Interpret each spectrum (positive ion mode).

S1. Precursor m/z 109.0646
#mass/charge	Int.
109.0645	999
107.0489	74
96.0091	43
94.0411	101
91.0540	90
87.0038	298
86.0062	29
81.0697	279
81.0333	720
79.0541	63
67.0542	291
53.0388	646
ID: The ion is C7H9O+. Retention 203 s.
Peaks:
  m/z 53.0388 C4H5+
  m/z 67.0542 C5H7+
  m/z 79.0541 C6H7+
  m/z 81.0333 C5H5O+
  m/z 81.0697 C6H9+
  m/z 91.0540 C7H7+
  m/z 94.0411 C6H6O+•
  m/z 109.0645 C7H9O+ precursor

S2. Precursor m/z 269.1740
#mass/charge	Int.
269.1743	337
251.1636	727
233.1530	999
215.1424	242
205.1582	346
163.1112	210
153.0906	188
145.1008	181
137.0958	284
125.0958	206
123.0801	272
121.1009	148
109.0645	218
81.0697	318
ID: The ion is C15H25O4+. Retention 199 s.
Peaks:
  m/z 81.0697 C6H9+
  m/z 109.0645 C7H9O+
  m/z 121.1009 C9H13+
  m/z 123.0801 C8H11O+
  m/z 125.0958 C8H13O+
  m/z 137.0958 C9H13O+
  m/z 145.1008 C11H13+
  m/z 153.0906 C9H13O2+
  m/z 163.1112 C11H15O+
  m/z 205.1582 C14H21O+
  m/z 215.1424 C15H19O+
  m/z 233.1530 C15H21O2+
  m/z 251.1636 C15H23O3+
  m/z 269.1743 C15H25O4+ precursor

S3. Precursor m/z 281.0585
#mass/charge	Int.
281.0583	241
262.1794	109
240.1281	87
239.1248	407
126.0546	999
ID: Unassigned. Retention 205 s.

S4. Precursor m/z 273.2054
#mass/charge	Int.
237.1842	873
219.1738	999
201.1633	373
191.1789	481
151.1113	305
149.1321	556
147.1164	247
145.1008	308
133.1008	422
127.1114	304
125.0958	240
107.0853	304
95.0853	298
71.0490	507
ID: C15H29O4+; most likely C15H28O4 as [M+H]+. No structure assigned. Retention 202 s.
Peaks:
  m/z 71.0490 C4H7O+
  m/z 95.0853 C7H11+
  m/z 107.0853 C8H11+
  m/z 125.0958 C8H13O+
  m/z 127.1114 C8H15O+
  m/z 133.1008 C10H13+
  m/z 145.1008 C11H13+
  m/z 147.1164 C11H15+
  m/z 149.1321 C11H17+
  m/z 191.1789 C14H23+
  m/z 201.1633 C15H21+
  m/z 219.1738 C15H23O+
  m/z 237.1842 C15H25O2+

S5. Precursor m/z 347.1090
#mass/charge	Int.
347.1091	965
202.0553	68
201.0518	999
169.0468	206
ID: C16H20NaO7+; most likely C16H20O7 as [M+Na]+. No structure assigned. Retention 203 s.
Peaks:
  m/z 169.0468 C6H10NaO4+
  m/z 201.0518 C10H10NaO3+
  m/z 347.1091 C16H20NaO7+ precursor

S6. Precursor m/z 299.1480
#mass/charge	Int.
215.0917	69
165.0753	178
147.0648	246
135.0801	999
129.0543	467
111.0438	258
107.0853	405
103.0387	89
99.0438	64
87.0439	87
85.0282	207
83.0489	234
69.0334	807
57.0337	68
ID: C15H23O6+; most likely C15H22O6 as [M+H]+. No structure assigned. Retention 199 s.
Possible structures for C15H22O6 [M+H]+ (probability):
  Cc1ccc(C2OCC(O)C(C(O)C(O)CO)O2)cc1C: 0.14
  Cc1ccc(C2OC(CO)C(O)C(C(O)CO)O2)cc1C: 0.11
  Cc1ccc(C2OCC(O)C(C(O)C(O)CO)O2)c(C)c1: 0.05
  other: 0.70
Peaks:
  m/z 57.0337 C3H5O+
  m/z 69.0334 C4H5O+
  m/z 83.0489 C5H7O+
  m/z 85.0282 C4H5O2+
  m/z 87.0439 C4H7O2+
  m/z 99.0438 C5H7O2+
  m/z 103.0387 C4H7O3+
  m/z 107.0853 C8H11+
  m/z 111.0438 C6H7O2+
  m/z 129.0543 C6H9O3+
  m/z 135.0801 C9H11O+
  m/z 147.0648 C6H11O4+
  m/z 165.0753 C6H13O5+
  m/z 215.0917 C10H15O5+

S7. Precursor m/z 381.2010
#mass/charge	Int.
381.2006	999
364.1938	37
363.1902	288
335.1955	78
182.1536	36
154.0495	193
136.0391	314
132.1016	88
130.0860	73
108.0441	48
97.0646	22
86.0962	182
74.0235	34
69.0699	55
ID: Best ion formula, uncertain: C19H29N2O6+. This ion alone may not settle the call. Retention 202 s.
Peaks:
  m/z 69.0699 C5H9+
  m/z 74.0235 C2H4NO2+
  m/z 86.0962 C5H12N+
  m/z 97.0646 C6H9O+
  m/z 108.0441 C6H6NO+
  m/z 130.0860 C6H12NO2+
  m/z 132.1016 C6H14NO2+
  m/z 136.0391 C7H6NO2+
  m/z 154.0495 C7H8NO3+
  m/z 182.1536 C11H20NO+
  m/z 335.1955 C18H27N2O4+
  m/z 363.1902 C19H27N2O5+
  m/z 381.2006 C19H29N2O6+ precursor

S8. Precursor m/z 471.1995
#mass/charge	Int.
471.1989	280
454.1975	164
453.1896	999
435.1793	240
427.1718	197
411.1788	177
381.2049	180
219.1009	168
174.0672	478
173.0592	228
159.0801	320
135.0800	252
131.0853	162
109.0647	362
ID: The ion is C26H31O8+. Retention 201 s.
Peaks:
  m/z 109.0647 C7H9O+
  m/z 131.0853 C10H11+
  m/z 135.0800 C9H11O+
  m/z 159.0801 C11H11O+
  m/z 173.0592 C11H9O2+
  m/z 174.0672 C11H10O2+•
  m/z 219.1009 C13H15O3+
  m/z 381.2049 C24H29O4+
  m/z 411.1788 C24H27O6+
  m/z 435.1793 C26H27O6+
  m/z 453.1896 C26H29O7+
  m/z 454.1975 C26H30O7+•
  m/z 471.1989 C26H31O8+ precursor

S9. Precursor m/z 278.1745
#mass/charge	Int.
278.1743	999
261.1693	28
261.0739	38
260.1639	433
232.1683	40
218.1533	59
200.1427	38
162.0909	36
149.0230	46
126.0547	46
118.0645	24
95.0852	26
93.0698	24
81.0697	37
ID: C16H24NO3+; most likely C16H23NO3 as [M+H]+. No structure assigned. Retention 205 s.
Peaks:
  m/z 81.0697 C6H9+
  m/z 93.0698 C7H9+
  m/z 95.0852 C7H11+
  m/z 118.0645 C8H8N+
  m/z 126.0547 C6H8NO2+
  m/z 149.0230 C8H5O3+
  m/z 162.0909 C10H12NO+
  m/z 200.1427 C14H18N+
  m/z 218.1533 C14H20NO+
  m/z 232.1683 C15H22NO+
  m/z 260.1639 C16H22NO2+
  m/z 278.1743 C16H24NO3+ precursor

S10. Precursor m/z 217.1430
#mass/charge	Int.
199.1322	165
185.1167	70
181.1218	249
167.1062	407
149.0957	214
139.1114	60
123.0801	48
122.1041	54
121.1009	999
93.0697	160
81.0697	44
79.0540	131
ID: The ion is C11H21O4+. Retention 203 s.
Peaks:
  m/z 79.0540 C6H7+
  m/z 81.0697 C6H9+
  m/z 93.0697 C7H9+
  m/z 121.1009 C9H13+
  m/z 123.0801 C8H11O+
  m/z 139.1114 C9H15O+
  m/z 149.0957 C10H13O+
  m/z 167.1062 C10H15O2+
  m/z 181.1218 C11H17O2+
  m/z 185.1167 C10H17O3+
  m/z 199.1322 C11H19O3+

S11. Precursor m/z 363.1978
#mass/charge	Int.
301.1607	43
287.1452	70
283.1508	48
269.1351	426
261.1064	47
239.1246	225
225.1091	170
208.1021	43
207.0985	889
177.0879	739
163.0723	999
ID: C13H27N6O6+; most likely C13H26N6O6 as [M+H]+. No structure assigned. Class: Organonitrogen compounds. Retention 204 s.
Possible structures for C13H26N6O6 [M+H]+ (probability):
  COCN(CO)c1nc(N(CO)COC)nc(N(COC)COC)n1: 0.46
  COCN(COC)c1nc(N(CO)CO)nc(N(COC)COC)n1: 0.23
  other: 0.31
Peaks:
  m/z 163.0723 C6H7N6+
  m/z 177.0879 C7H9N6+
  m/z 269.1351 C10H17N6O3+
  m/z 283.1508 C11H19N6O3+
  m/z 287.1452 C10H19N6O4+
  m/z 301.1607 C11H21N6O4+

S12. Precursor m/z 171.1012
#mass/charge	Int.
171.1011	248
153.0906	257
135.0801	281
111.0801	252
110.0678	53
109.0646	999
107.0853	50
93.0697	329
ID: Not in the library, but it fragments like a known compound (CC=CC(CC(=O)O)CC(=O)O) offset by -1.9793 = +CH2 -O. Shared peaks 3, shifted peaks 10. Likely C9H14O3, observed as [M+H]+. Treat the relationship as a lead only. Retention 202 s.
Peaks:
  m/z 93.0697 C7H9+
  m/z 107.0853 C8H11+
  m/z 109.0646 C7H9O+
  m/z 111.0801 C7H11O+
  m/z 135.0801 C9H11O+
  m/z 153.0906 C9H13O2+
  m/z 171.1011 C9H15O3+ precursor

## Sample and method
Study organism: Alternaria
Instrument: Q Exactive
Study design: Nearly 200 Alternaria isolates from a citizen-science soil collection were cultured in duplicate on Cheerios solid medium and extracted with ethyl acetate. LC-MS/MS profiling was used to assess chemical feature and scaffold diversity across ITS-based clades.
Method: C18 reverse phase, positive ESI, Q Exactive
Extract: ethyl acetate
Study: Chemical and Genetic Fungal Diversity
MassIVE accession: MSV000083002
